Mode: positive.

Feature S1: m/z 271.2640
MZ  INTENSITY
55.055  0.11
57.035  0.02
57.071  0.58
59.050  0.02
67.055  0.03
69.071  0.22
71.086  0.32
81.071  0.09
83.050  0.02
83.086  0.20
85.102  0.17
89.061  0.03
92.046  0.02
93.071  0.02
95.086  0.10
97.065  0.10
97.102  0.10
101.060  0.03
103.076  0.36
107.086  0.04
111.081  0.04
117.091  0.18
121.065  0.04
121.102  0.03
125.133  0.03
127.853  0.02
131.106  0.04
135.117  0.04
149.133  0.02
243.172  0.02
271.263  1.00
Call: C17H35O2+; most likely C17H34O2 as [M+H]+. No structure assigned. Class: Fatty Acyls. (p = 0.98). It comes off at 3312 s.
Peak assignments: m/z 271.263 C17H35O2+ precursor | m/z 131.106 C7H15O2+ | m/z 125.133 C9H17+ | m/z 121.102 C9H13+ | m/z 117.091 C6H13O2+ | m/z 111.081 C7H11O+ | m/z 107.086 C8H11+ | m/z 103.076 C5H11O2+ | m/z 101.060 C5H9O2+ | m/z 97.102 C7H13+ | m/z 97.065 C6H9O+ | m/z 95.086 C7H11+ | m/z 85.102 C6H13+ | m/z 83.086 C6H11+ | m/z 81.071 C6H9+ | m/z 71.086 C5H11+ | m/z 69.071 C5H9+ | m/z 67.055 C5H7+ | m/z 57.071 C4H9+ | m/z 55.055 C4H7+
Possible structures for C17H34O2 [M+H]+ (probability): Methyl hexadecanoate, CCCCCCCCCCCCCCCC(=O)OC: 38% | something else: 62%

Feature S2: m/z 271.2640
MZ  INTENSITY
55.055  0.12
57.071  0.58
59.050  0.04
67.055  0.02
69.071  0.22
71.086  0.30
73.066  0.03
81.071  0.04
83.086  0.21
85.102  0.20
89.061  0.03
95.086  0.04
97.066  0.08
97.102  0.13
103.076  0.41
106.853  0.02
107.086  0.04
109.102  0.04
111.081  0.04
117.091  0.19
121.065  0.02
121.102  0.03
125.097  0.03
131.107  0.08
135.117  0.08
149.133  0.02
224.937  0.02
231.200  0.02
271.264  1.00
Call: C17H35O2+; most likely C17H34O2 as [M+H]+. No structure assigned. Class: Fatty Acyls. (p = 0.98). It comes off at 3313 s.
Peak assignments: m/z 271.264 C17H35O2+ precursor | m/z 135.117 C10H15+ | m/z 131.107 C7H15O2+ | m/z 125.097 C8H13O+ | m/z 121.102 C9H13+ | m/z 117.091 C6H13O2+ | m/z 111.081 C7H11O+ | m/z 109.102 C8H13+ | m/z 107.086 C8H11+ | m/z 103.076 C5H11O2+ | m/z 97.102 C7H13+ | m/z 97.066 C6H9O+ | m/z 95.086 C7H11+ | m/z 85.102 C6H13+ | m/z 83.086 C6H11+ | m/z 81.071 C6H9+ | m/z 73.066 C4H9O+ | m/z 71.086 C5H11+ | m/z 69.071 C5H9+ | m/z 59.050 C3H7O+ | m/z 57.071 C4H9+ | m/z 55.055 C4H7+
Possible structures for C17H34O2 [M+H]+ (probability): Methyl hexadecanoate, CCCCCCCCCCCCCCCC(=O)OC: 38% | something else: 62%

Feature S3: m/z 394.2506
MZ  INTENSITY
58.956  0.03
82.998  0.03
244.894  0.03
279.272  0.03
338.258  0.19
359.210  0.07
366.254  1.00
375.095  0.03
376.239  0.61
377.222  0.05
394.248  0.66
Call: Unassigned. It comes off at 3314 s.

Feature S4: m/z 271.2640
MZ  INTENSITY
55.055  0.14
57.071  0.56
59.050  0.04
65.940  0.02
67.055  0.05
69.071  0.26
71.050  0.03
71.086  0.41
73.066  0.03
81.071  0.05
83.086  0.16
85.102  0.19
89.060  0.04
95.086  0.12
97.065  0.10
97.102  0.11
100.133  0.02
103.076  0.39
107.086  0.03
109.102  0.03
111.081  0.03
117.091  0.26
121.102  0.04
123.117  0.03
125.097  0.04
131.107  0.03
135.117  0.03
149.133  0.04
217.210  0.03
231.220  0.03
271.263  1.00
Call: C17H35O2+; most likely C17H34O2 as [M+H]+. No structure assigned. Class: Fatty Acyls. (p = 0.98). It comes off at 3315 s.
Peak assignments: m/z 271.263 C17H35O2+ precursor | m/z 149.133 C11H17+ | m/z 135.117 C10H15+ | m/z 131.107 C7H15O2+ | m/z 125.097 C8H13O+ | m/z 123.117 C9H15+ | m/z 121.102 C9H13+ | m/z 117.091 C6H13O2+ | m/z 111.081 C7H11O+ | m/z 109.102 C8H13+ | m/z 107.086 C8H11+ | m/z 103.076 C5H11O2+ | m/z 97.102 C7H13+ | m/z 97.065 C6H9O+ | m/z 95.086 C7H11+ | m/z 85.102 C6H13+ | m/z 83.086 C6H11+ | m/z 81.071 C6H9+ | m/z 73.066 C4H9O+ | m/z 71.086 C5H11+ | m/z 71.050 C4H7O+ | m/z 69.071 C5H9+ | m/z 67.055 C5H7+ | m/z 59.050 C3H7O+ | m/z 57.071 C4H9+ | m/z 55.055 C4H7+
Possible structures for C17H34O2 [M+H]+ (probability): Methyl hexadecanoate, CCCCCCCCCCCCCCCC(=O)OC: 38% | something else: 62%

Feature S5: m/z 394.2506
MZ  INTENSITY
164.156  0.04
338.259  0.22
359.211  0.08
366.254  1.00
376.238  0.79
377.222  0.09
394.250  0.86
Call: Unassigned. It comes off at 3315 s.

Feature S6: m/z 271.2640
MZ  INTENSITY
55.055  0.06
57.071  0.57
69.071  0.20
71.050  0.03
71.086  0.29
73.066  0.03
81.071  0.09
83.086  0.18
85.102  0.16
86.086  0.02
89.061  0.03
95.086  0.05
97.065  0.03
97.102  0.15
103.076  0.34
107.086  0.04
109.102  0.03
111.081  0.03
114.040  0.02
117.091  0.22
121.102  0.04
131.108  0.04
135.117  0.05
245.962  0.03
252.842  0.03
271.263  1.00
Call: C17H35O2+; most likely C17H34O2 as [M+H]+. No structure assigned. Class: Fatty Acyls. (p = 0.98). It comes off at 3316 s.
Peak assignments: m/z 271.263 C17H35O2+ precursor | m/z 135.117 C10H15+ | m/z 131.108 C7H15O2+ | m/z 121.102 C9H13+ | m/z 117.091 C6H13O2+ | m/z 111.081 C7H11O+ | m/z 109.102 C8H13+ | m/z 107.086 C8H11+ | m/z 103.076 C5H11O2+ | m/z 97.102 C7H13+ | m/z 97.065 C6H9O+ | m/z 95.086 C7H11+ | m/z 85.102 C6H13+ | m/z 83.086 C6H11+ | m/z 81.071 C6H9+ | m/z 73.066 C4H9O+ | m/z 71.086 C5H11+ | m/z 71.050 C4H7O+ | m/z 69.071 C5H9+ | m/z 57.071 C4H9+ | m/z 55.055 C4H7+
Possible structures for C17H34O2 [M+H]+ (probability): Methyl hexadecanoate, CCCCCCCCCCCCCCCC(=O)OC: 38% | something else: 62%

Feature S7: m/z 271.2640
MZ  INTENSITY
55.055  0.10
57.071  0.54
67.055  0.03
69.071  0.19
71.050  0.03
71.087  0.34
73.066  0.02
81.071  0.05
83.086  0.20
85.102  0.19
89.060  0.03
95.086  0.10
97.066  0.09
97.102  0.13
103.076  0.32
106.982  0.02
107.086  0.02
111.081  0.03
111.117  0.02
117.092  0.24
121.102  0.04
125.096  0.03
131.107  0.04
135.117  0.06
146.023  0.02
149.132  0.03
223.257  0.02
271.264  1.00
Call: C17H35O2+; most likely C17H34O2 as [M+H]+. No structure assigned. Class: Fatty Acyls. (p = 0.98). It comes off at 3317 s.
Peak assignments: m/z 271.264 C17H35O2+ precursor | m/z 135.117 C10H15+ | m/z 131.107 C7H15O2+ | m/z 125.096 C8H13O+ | m/z 121.102 C9H13+ | m/z 117.092 C6H13O2+ | m/z 111.117 C8H15+ | m/z 111.081 C7H11O+ | m/z 107.086 C8H11+ | m/z 103.076 C5H11O2+ | m/z 97.102 C7H13+ | m/z 97.066 C6H9O+ | m/z 95.086 C7H11+ | m/z 85.102 C6H13+ | m/z 83.086 C6H11+ | m/z 81.071 C6H9+ | m/z 73.066 C4H9O+ | m/z 71.087 C5H11+ | m/z 71.050 C4H7O+ | m/z 69.071 C5H9+ | m/z 67.055 C5H7+ | m/z 57.071 C4H9+ | m/z 55.055 C4H7+
Possible structures for C17H34O2 [M+H]+ (probability): Methyl hexadecanoate, CCCCCCCCCCCCCCCC(=O)OC: 38% | something else: 62%

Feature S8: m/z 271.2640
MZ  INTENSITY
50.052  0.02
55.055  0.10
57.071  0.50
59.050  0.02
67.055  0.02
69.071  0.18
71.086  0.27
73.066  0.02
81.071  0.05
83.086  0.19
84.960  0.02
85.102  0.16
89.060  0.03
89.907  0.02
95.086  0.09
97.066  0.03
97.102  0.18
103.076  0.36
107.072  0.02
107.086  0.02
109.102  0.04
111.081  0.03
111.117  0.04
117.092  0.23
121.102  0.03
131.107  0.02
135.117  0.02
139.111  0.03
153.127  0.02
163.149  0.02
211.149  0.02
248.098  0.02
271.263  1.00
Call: C17H35O2+; most likely C17H34O2 as [M+H]+. No structure assigned. Class: Fatty Acyls. (p = 0.98). It comes off at 3319 s.
Peak assignments: m/z 271.263 C17H35O2+ precursor | m/z 135.117 C10H15+ | m/z 131.107 C7H15O2+ | m/z 121.102 C9H13+ | m/z 117.092 C6H13O2+ | m/z 111.117 C8H15+ | m/z 111.081 C7H11O+ | m/z 109.102 C8H13+ | m/z 107.086 C8H11+ | m/z 103.076 C5H11O2+ | m/z 97.102 C7H13+ | m/z 97.066 C6H9O+ | m/z 95.086 C7H11+ | m/z 85.102 C6H13+ | m/z 83.086 C6H11+ | m/z 81.071 C6H9+ | m/z 73.066 C4H9O+ | m/z 71.086 C5H11+ | m/z 69.071 C5H9+ | m/z 67.055 C5H7+ | m/z 57.071 C4H9+ | m/z 55.055 C4H7+
Possible structures for C17H34O2 [M+H]+ (probability): Methyl hexadecanoate, CCCCCCCCCCCCCCCC(=O)OC: 38% | something else: 62%

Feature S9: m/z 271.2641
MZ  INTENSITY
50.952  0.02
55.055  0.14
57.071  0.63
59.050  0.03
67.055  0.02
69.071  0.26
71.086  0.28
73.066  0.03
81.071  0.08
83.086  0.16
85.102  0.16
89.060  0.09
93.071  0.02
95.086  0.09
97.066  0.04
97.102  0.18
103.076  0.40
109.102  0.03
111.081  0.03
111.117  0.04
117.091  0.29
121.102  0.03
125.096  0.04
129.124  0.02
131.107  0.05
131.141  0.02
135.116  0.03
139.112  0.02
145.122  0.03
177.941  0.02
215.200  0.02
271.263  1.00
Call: C17H35O2+; most likely C17H34O2 as [M+H]+. No structure assigned. Class: Fatty Acyls. (p = 0.98). It comes off at 3320 s.
Peak assignments: m/z 271.263 C17H35O2+ precursor | m/z 131.107 C7H15O2+ | m/z 125.096 C8H13O+ | m/z 121.102 C9H13+ | m/z 117.091 C6H13O2+ | m/z 111.117 C8H15+ | m/z 111.081 C7H11O+ | m/z 109.102 C8H13+ | m/z 103.076 C5H11O2+ | m/z 97.102 C7H13+ | m/z 97.066 C6H9O+ | m/z 95.086 C7H11+ | m/z 85.102 C6H13+ | m/z 83.086 C6H11+ | m/z 81.071 C6H9+ | m/z 73.066 C4H9O+ | m/z 71.086 C5H11+ | m/z 69.071 C5H9+ | m/z 59.050 C3H7O+ | m/z 57.071 C4H9+ | m/z 55.055 C4H7+
Possible structures for C17H34O2 [M+H]+ (probability): Methyl hexadecanoate, CCCCCCCCCCCCCCCC(=O)OC: 38% | something else: 62%

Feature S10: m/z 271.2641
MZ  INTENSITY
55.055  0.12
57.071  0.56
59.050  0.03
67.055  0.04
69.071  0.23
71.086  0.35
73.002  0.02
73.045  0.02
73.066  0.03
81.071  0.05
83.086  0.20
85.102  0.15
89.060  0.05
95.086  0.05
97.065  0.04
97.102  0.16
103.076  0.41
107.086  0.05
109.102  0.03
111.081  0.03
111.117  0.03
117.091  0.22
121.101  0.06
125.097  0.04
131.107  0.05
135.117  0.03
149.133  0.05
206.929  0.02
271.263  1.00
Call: C17H35O2+; most likely C17H34O2 as [M+H]+. No structure assigned. Class: Fatty Acyls. (p = 0.99). It comes off at 3322 s.
Peak assignments: m/z 271.263 C17H35O2+ precursor | m/z 149.133 C11H17+ | m/z 135.117 C10H15+ | m/z 131.107 C7H15O2+ | m/z 125.097 C8H13O+ | m/z 121.101 C9H13+ | m/z 117.091 C6H13O2+ | m/z 111.117 C8H15+ | m/z 111.081 C7H11O+ | m/z 109.102 C8H13+ | m/z 107.086 C8H11+ | m/z 103.076 C5H11O2+ | m/z 97.102 C7H13+ | m/z 97.065 C6H9O+ | m/z 95.086 C7H11+ | m/z 85.102 C6H13+ | m/z 83.086 C6H11+ | m/z 81.071 C6H9+ | m/z 73.066 C4H9O+ | m/z 71.086 C5H11+ | m/z 69.071 C5H9+ | m/z 67.055 C5H7+ | m/z 59.050 C3H7O+ | m/z 57.071 C4H9+ | m/z 55.055 C4H7+
Possible structures for C17H34O2 [M+H]+ (probability): Methyl hexadecanoate, CCCCCCCCCCCCCCCC(=O)OC: 38% | something else: 62%

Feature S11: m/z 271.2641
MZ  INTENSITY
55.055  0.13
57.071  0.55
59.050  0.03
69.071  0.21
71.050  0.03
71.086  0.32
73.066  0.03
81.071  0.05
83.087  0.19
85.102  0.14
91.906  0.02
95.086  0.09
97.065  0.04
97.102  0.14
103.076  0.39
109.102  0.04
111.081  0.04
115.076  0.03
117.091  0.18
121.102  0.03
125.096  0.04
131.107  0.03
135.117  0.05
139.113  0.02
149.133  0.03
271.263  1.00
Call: C17H35O2+; most likely C17H34O2 as [M+H]+. No structure assigned. Class: Fatty Acyls. (p = 0.98). It comes off at 3324 s.
Peak assignments: m/z 271.263 C17H35O2+ precursor | m/z 149.133 C11H17+ | m/z 139.113 C9H15O+ | m/z 135.117 C10H15+ | m/z 131.107 C7H15O2+ | m/z 125.096 C8H13O+ | m/z 121.102 C9H13+ | m/z 117.091 C6H13O2+ | m/z 115.076 C6H11O2+ | m/z 111.081 C7H11O+ | m/z 109.102 C8H13+ | m/z 103.076 C5H11O2+ | m/z 97.102 C7H13+ | m/z 97.065 C6H9O+ | m/z 95.086 C7H11+ | m/z 85.102 C6H13+ | m/z 83.087 C6H11+ | m/z 81.071 C6H9+ | m/z 73.066 C4H9O+ | m/z 71.086 C5H11+ | m/z 71.050 C4H7O+ | m/z 69.071 C5H9+ | m/z 59.050 C3H7O+ | m/z 57.071 C4H9+ | m/z 55.055 C4H7+
Possible structures for C17H34O2 [M+H]+ (probability): Methyl hexadecanoate, CCCCCCCCCCCCCCCC(=O)OC: 38% | something else: 62%

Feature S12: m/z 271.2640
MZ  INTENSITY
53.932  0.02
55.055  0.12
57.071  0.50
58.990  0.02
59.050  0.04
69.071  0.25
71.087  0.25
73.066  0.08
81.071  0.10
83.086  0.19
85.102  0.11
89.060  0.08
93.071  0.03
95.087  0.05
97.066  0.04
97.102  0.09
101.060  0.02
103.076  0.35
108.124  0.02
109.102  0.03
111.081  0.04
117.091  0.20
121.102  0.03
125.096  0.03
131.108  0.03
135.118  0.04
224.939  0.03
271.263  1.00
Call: C17H35O2+; most likely C17H34O2 as [M+H]+. No structure assigned. Class: Fatty Acyls. (p = 0.98). It comes off at 3326 s.
Peak assignments: m/z 271.263 C17H35O2+ precursor | m/z 135.118 C10H15+ | m/z 131.108 C7H15O2+ | m/z 125.096 C8H13O+ | m/z 121.102 C9H13+ | m/z 117.091 C6H13O2+ | m/z 111.081 C7H11O+ | m/z 109.102 C8H13+ | m/z 103.076 C5H11O2+ | m/z 97.102 C7H13+ | m/z 97.066 C6H9O+ | m/z 95.087 C7H11+ | m/z 93.071 C7H9+ | m/z 85.102 C6H13+ | m/z 83.086 C6H11+ | m/z 81.071 C6H9+ | m/z 73.066 C4H9O+ | m/z 71.087 C5H11+ | m/z 69.071 C5H9+ | m/z 59.050 C3H7O+ | m/z 57.071 C4H9+ | m/z 55.055 C4H7+
Possible structures for C17H34O2 [M+H]+ (probability): Methyl hexadecanoate, CCCCCCCCCCCCCCCC(=O)OC: 38% | something else: 62%

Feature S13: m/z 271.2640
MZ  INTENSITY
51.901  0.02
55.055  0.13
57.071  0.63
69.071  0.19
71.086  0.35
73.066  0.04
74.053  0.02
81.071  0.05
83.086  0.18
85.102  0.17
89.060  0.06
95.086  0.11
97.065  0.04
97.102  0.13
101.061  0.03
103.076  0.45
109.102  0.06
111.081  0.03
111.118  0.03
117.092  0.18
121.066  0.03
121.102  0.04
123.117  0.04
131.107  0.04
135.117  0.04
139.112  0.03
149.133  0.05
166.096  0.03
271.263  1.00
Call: C17H35O2+; most likely C17H34O2 as [M+H]+. No structure assigned. Class: Fatty Acyls. (p = 0.98). It comes off at 3327 s.
Peak assignments: m/z 271.263 C17H35O2+ precursor | m/z 149.133 C11H17+ | m/z 139.112 C9H15O+ | m/z 135.117 C10H15+ | m/z 131.107 C7H15O2+ | m/z 123.117 C9H15+ | m/z 121.102 C9H13+ | m/z 117.092 C6H13O2+ | m/z 111.118 C8H15+ | m/z 111.081 C7H11O+ | m/z 109.102 C8H13+ | m/z 103.076 C5H11O2+ | m/z 101.061 C5H9O2+ | m/z 97.102 C7H13+ | m/z 97.065 C6H9O+ | m/z 95.086 C7H11+ | m/z 85.102 C6H13+ | m/z 83.086 C6H11+ | m/z 81.071 C6H9+ | m/z 73.066 C4H9O+ | m/z 71.086 C5H11+ | m/z 69.071 C5H9+ | m/z 57.071 C4H9+ | m/z 55.055 C4H7+
Possible structures for C17H34O2 [M+H]+ (probability): Methyl hexadecanoate, CCCCCCCCCCCCCCCC(=O)OC: 38% | something else: 62%

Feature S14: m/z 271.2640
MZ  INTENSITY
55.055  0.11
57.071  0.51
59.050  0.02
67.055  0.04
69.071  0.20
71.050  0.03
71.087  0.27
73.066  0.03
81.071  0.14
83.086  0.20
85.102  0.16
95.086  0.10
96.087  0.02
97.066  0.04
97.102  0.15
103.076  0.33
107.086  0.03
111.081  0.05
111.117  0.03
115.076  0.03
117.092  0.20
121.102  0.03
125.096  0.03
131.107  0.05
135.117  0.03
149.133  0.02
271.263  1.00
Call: C17H35O2+; most likely C17H34O2 as [M+H]+. No structure assigned. Class: Fatty Acyls. (p = 0.98). It comes off at 3329 s.
Peak assignments: m/z 271.263 C17H35O2+ precursor | m/z 149.133 C11H17+ | m/z 135.117 C10H15+ | m/z 131.107 C7H15O2+ | m/z 125.096 C8H13O+ | m/z 121.102 C9H13+ | m/z 117.092 C6H13O2+ | m/z 115.076 C6H11O2+ | m/z 111.117 C8H15+ | m/z 111.081 C7H11O+ | m/z 107.086 C8H11+ | m/z 103.076 C5H11O2+ | m/z 97.102 C7H13+ | m/z 97.066 C6H9O+ | m/z 95.086 C7H11+ | m/z 85.102 C6H13+ | m/z 83.086 C6H11+ | m/z 81.071 C6H9+ | m/z 73.066 C4H9O+ | m/z 71.087 C5H11+ | m/z 71.050 C4H7O+ | m/z 69.071 C5H9+ | m/z 67.055 C5H7+ | m/z 59.050 C3H7O+ | m/z 57.071 C4H9+ | m/z 55.055 C4H7+
Possible structures for C17H34O2 [M+H]+ (probability): Methyl hexadecanoate, CCCCCCCCCCCCCCCC(=O)OC: 38% | something else: 62%

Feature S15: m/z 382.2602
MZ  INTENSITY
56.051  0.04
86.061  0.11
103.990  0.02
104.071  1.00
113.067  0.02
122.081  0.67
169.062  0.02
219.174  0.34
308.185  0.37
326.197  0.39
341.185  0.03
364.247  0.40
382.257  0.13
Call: C21H36NO5+; most likely C21H35NO5 as [M+H]+. No structure assigned. Class: Benzene and substituted derivatives. (p = 1.00). It comes off at 3333 s.
Peak assignments: m/z 382.257 C21H36NO5+ precursor | m/z 122.081 C4H12NO3+ | m/z 104.071 C4H10NO2+ | m/z 86.061 C4H8NO+
Possible structures for C21H35NO5 [M+H]+ (probability): CC(C)(C)c1cc(CCC(=O)NC(CO)(CO)CO)cc(C(C)(C)C)c1O (in silico): 20% | CC(C)(C)c1cc(CCC(=O)OCC(N)(CO)CO)cc(C(C)(C)C)c1O (in silico): 4% | something else: 76%

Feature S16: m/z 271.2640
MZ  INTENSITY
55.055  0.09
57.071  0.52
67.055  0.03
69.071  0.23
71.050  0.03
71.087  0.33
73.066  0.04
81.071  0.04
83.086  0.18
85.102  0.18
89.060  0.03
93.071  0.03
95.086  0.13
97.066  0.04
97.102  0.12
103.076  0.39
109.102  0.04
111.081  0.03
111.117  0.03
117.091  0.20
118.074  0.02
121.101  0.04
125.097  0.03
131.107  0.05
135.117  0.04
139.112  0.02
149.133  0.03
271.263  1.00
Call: C17H35O2+; most likely C17H34O2 as [M+H]+. No structure assigned. Class: Fatty Acyls. (p = 0.99). It comes off at 3334 s.
Peak assignments: m/z 271.263 C17H35O2+ precursor | m/z 149.133 C11H17+ | m/z 139.112 C9H15O+ | m/z 135.117 C10H15+ | m/z 131.107 C7H15O2+ | m/z 125.097 C8H13O+ | m/z 121.101 C9H13+ | m/z 117.091 C6H13O2+ | m/z 111.117 C8H15+ | m/z 111.081 C7H11O+ | m/z 109.102 C8H13+ | m/z 103.076 C5H11O2+ | m/z 97.102 C7H13+ | m/z 97.066 C6H9O+ | m/z 95.086 C7H11+ | m/z 93.071 C7H9+ | m/z 85.102 C6H13+ | m/z 83.086 C6H11+ | m/z 81.071 C6H9+ | m/z 73.066 C4H9O+ | m/z 71.087 C5H11+ | m/z 71.050 C4H7O+ | m/z 69.071 C5H9+ | m/z 67.055 C5H7+ | m/z 57.071 C4H9+ | m/z 55.055 C4H7+
Possible structures for C17H34O2 [M+H]+ (probability): Methyl hexadecanoate, CCCCCCCCCCCCCCCC(=O)OC: 38% | something else: 62%

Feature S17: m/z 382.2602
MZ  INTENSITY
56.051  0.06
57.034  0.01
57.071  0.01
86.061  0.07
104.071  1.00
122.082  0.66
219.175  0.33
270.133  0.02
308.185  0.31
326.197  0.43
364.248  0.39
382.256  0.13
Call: C21H36NO5+; most likely C21H35NO5 as [M+H]+. No structure assigned. Class: Benzene and substituted derivatives. (p = 1.00). It comes off at 3334 s.
Peak assignments: m/z 219.175 C15H23O+ | m/z 122.082 C4H12NO3+ | m/z 104.071 C4H10NO2+ | m/z 86.061 C4H8NO+ | m/z 56.051 C3H6N+
Possible structures for C21H35NO5 [M+H]+ (probability): CC(C)(C)c1cc(CCC(=O)NC(CO)(CO)CO)cc(C(C)(C)C)c1O (in silico): 20% | CC(C)(C)c1cc(CCC(=O)OCC(N)(CO)CO)cc(C(C)(C)C)c1O (in silico): 4% | something else: 76%

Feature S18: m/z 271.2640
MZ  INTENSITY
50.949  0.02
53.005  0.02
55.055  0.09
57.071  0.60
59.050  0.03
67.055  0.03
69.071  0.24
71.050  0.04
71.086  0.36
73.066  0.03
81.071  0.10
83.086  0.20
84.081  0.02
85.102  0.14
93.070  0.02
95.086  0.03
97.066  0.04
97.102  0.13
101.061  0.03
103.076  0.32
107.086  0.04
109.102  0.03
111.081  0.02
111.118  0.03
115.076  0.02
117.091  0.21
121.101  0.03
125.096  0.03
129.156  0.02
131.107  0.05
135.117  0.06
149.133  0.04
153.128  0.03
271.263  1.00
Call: C17H35O2+; most likely C17H34O2 as [M+H]+. No structure assigned. Class: Fatty Acyls. (p = 0.99). It comes off at 3336 s.
Peak assignments: m/z 271.263 C17H35O2+ precursor | m/z 149.133 C11H17+ | m/z 135.117 C10H15+ | m/z 131.107 C7H15O2+ | m/z 125.096 C8H13O+ | m/z 121.101 C9H13+ | m/z 117.091 C6H13O2+ | m/z 115.076 C6H11O2+ | m/z 111.118 C8H15+ | m/z 111.081 C7H11O+ | m/z 109.102 C8H13+ | m/z 107.086 C8H11+ | m/z 103.076 C5H11O2+ | m/z 101.061 C5H9O2+ | m/z 97.102 C7H13+ | m/z 97.066 C6H9O+ | m/z 95.086 C7H11+ | m/z 85.102 C6H13+ | m/z 83.086 C6H11+ | m/z 81.071 C6H9+ | m/z 73.066 C4H9O+ | m/z 71.086 C5H11+ | m/z 71.050 C4H7O+ | m/z 69.071 C5H9+ | m/z 67.055 C5H7+ | m/z 59.050 C3H7O+ | m/z 57.071 C4H9+ | m/z 55.055 C4H7+
Possible structures for C17H34O2 [M+H]+ (probability): Methyl hexadecanoate, CCCCCCCCCCCCCCCC(=O)OC: 38% | something else: 62%

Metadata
Sample origin: Streptomyces coelicolor
MS platform: Diones UltiMate 3000
Preparation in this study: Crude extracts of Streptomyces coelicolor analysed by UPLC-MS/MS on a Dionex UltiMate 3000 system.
Project: Streptomyces data August 2019
Tags: Streptomyces
